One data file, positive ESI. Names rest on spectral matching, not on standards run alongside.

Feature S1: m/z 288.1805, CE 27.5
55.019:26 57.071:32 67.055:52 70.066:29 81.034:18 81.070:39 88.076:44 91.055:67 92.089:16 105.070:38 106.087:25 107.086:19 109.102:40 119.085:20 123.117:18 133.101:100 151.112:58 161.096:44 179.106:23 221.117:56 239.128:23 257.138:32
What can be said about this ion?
Ion formula C14H26NO5+; adduct and structure open.
Annotated peaks: 55.019: C3H3O+ | 57.071: C4H9+ | 67.055: C5H7+ | 81.034: C5H5O+ | 81.070: C6H9+ | 91.055: C7H7+ | 105.070: C8H9+ | 107.086: C8H11+ | 109.102: C8H13+ | 119.085: C9H11+ | 123.117: C9H15+ | 133.101: C10H13+ | 151.112: C10H15O+ | 161.096: C11H13O+ | 179.106: C11H15O2+ | 221.117: C13H17O3+ | 239.128: C13H19O4+ | 257.138: C13H21O5+

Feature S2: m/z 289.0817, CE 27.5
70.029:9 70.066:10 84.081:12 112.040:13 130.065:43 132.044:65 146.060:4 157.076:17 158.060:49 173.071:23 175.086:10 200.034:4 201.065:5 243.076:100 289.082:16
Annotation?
Likely formula C14H12N2O5 ([M+H]+, ion C14H13N2O5+).
Annotated peaks: 70.029: C3H4NO+ | 70.066: C4H8N+ | 112.040: C5H6NO2+ | 130.065: C9H8N+ | 132.044: C8H6NO+ | 157.076: C10H9N2+ | 158.060: C10H8NO+ | 173.071: C10H9N2O+ | 175.086: C10H11N2O+ | 201.065: C11H9N2O2+ | 243.076: C13H11N2O3+ | 289.082: C14H13N2O5+ (precursor)

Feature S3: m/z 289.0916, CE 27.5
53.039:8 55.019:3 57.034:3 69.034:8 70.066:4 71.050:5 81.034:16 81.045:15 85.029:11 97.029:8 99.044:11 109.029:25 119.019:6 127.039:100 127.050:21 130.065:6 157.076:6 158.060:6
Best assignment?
Ion formula C12H17O8+; adduct and structure open.
Annotated peaks: 53.039: C4H5+ | 69.034: C4H5O+ | 71.050: C4H7O+ | 81.034: C5H5O+ | 85.029: C4H5O2+ | 97.029: C5H5O2+ | 99.044: C5H7O2+ | 109.029: C6H5O2+ | 127.039: C6H7O3+

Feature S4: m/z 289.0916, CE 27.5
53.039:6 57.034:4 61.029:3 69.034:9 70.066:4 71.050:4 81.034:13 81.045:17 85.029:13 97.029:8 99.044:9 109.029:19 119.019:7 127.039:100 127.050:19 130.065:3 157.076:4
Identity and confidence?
Ion formula C12H17O8+; adduct and structure open.
Annotated peaks: 53.039: C4H5+ | 69.034: C4H5O+ | 71.050: C4H7O+ | 81.034: C5H5O+ | 85.029: C4H5O2+ | 97.029: C5H5O2+ | 99.044: C5H7O2+ | 109.029: C6H5O2+ | 127.039: C6H7O3+

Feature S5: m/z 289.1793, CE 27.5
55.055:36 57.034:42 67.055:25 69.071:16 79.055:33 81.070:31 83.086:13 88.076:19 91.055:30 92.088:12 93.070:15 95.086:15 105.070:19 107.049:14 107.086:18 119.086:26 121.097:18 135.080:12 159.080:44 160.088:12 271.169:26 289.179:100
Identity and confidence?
Ion formula C18H25O3+; adduct and structure open.
Annotated peaks: 55.055: C4H7+ | 57.034: C3H5O+ | 67.055: C5H7+ | 69.071: C5H9+ | 79.055: C6H7+ | 81.070: C6H9+ | 83.086: C6H11+ | 91.055: C7H7+ | 93.070: C7H9+ | 95.086: C7H11+ | 105.070: C8H9+ | 107.049: C7H7O+ | 107.086: C8H11+ | 119.086: C9H11+ | 135.080: C9H11O+ | 159.080: C11H11O+ | 160.088: C11H12O+• | 271.169: C18H23O2+ | 289.179: C18H25O3+ (precursor)

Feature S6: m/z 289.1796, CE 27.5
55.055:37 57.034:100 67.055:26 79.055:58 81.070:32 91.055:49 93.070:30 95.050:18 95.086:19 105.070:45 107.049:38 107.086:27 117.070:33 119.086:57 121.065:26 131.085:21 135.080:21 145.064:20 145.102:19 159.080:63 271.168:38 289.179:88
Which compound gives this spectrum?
Ion formula C18H25O3+; adduct and structure open.
Annotated peaks: 55.055: C4H7+ | 57.034: C3H5O+ | 67.055: C5H7+ | 79.055: C6H7+ | 81.070: C6H9+ | 91.055: C7H7+ | 93.070: C7H9+ | 95.050: C6H7O+ | 95.086: C7H11+ | 105.070: C8H9+ | 107.049: C7H7O+ | 107.086: C8H11+ | 117.070: C9H9+ | 119.086: C9H11+ | 121.065: C8H9O+ | 131.085: C10H11+ | 135.080: C9H11O+ | 145.064: C10H9O+ | 145.102: C11H13+ | 159.080: C11H11O+ | 289.179: C18H25O3+ (precursor)

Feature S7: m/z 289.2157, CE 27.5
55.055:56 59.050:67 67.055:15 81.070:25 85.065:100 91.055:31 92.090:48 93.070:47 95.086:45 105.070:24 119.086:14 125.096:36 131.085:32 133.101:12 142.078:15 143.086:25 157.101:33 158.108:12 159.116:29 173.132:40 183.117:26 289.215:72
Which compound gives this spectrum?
Ion formula C19H29O2+; adduct and structure open.
Annotated peaks: 55.055: C4H7+ | 59.050: C3H7O+ | 67.055: C5H7+ | 81.070: C6H9+ | 85.065: C5H9O+ | 91.055: C7H7+ | 93.070: C7H9+ | 95.086: C7H11+ | 105.070: C8H9+ | 119.086: C9H11+ | 125.096: C8H13O+ | 131.085: C10H11+ | 133.101: C10H13+ | 142.078: C11H10+• | 143.086: C11H11+ | 157.101: C12H13+ | 158.108: C12H14+• | 159.116: C12H15+ | 173.132: C13H17+ | 289.215: C19H29O2+ (precursor)

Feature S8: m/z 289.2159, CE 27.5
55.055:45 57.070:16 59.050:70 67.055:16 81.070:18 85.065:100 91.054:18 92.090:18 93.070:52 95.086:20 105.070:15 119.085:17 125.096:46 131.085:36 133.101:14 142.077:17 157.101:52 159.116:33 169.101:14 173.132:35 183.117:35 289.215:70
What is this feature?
Ion formula C19H29O2+; adduct and structure open.
Annotated peaks: 55.055: C4H7+ | 57.070: C4H9+ | 59.050: C3H7O+ | 67.055: C5H7+ | 81.070: C6H9+ | 85.065: C5H9O+ | 91.054: C7H7+ | 93.070: C7H9+ | 95.086: C7H11+ | 105.070: C8H9+ | 119.085: C9H11+ | 125.096: C8H13O+ | 131.085: C10H11+ | 133.101: C10H13+ | 142.077: C11H10+• | 157.101: C12H13+ | 159.116: C12H15+ | 173.132: C13H17+ | 289.215: C19H29O2+ (precursor)

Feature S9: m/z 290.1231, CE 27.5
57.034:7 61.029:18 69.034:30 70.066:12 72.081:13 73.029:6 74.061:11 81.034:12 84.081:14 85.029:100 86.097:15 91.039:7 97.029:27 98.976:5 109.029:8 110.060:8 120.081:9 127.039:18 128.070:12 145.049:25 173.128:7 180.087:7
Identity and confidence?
Ion formula C12H20NO7+; adduct and structure open.
Annotated peaks: 57.034: C3H5O+ | 61.029: C2H5O2+ | 69.034: C4H5O+ | 73.029: C3H5O2+ | 81.034: C5H5O+ | 85.029: C4H5O2+ | 91.039: C3H7O3+ | 97.029: C5H5O2+ | 109.029: C6H5O2+ | 127.039: C6H7O3+ | 145.049: C6H9O4+ | 180.087: C6H14NO5+

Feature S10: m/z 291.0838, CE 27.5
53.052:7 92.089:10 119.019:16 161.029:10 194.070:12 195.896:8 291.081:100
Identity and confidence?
Not annotated.

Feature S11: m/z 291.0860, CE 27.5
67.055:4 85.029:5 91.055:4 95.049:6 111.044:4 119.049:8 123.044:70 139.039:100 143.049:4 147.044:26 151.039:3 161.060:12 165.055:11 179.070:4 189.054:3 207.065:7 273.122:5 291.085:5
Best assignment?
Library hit: epicatechin; C15H14O6; [M+H]+; Oc1cc(O)c2c(c1)OC(c1ccc(O)c(O)c1)C(O)C2. The spectrum does not separate it from 3`,4,4`,5,7-Pentahydroxyflavan (Oc1cc(O)c2c(c1)OC(c1ccc(O)c(O)c1)CC2O).
Annotated peaks: 67.055: C5H7+ | 91.055: C7H7+ | 95.049: C6H7O+ | 111.044: C6H7O2+ | 119.049: C8H7O+ | 123.044: C7H7O2+ | 139.039: C7H7O3+ | 143.049: C10H7O+ | 147.044: C9H7O2+ | 151.039: C8H7O3+ | 161.060: C10H9O2+ | 165.055: C9H9O3+ | 179.070: C10H11O3+ | 189.054: C11H9O3+ | 207.065: C11H11O4+ | 291.085: C15H15O6+ (precursor)

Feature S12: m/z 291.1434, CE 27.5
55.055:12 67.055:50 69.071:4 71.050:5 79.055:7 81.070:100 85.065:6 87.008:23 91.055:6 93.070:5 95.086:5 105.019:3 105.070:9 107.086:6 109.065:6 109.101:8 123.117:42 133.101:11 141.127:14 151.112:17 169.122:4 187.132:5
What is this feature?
Likely formula C13H22O7 ([M+H]+, ion C13H23O7+).
Annotated peaks: 55.055: C4H7+ | 67.055: C5H7+ | 71.050: C4H7O+ | 79.055: C6H7+ | 81.070: C6H9+ | 85.065: C5H9O+ | 87.008: C3H3O3+ | 91.055: C7H7+ | 93.070: C7H9+ | 95.086: C7H11+ | 105.070: C8H9+ | 107.086: C8H11+ | 109.065: C7H9O+ | 109.101: C8H13+ | 123.117: C9H15+ | 133.101: C10H13+ | 141.127: C9H17O+ | 151.112: C10H15O+ | 169.122: C10H17O2+ | 187.132: C10H19O3+

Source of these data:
Organism listed for the study: Prunus persica
Mass spectrometer: Q Exactive
Title: Reference metabolome of Prunus persica, several tissues, redundant spectra removed
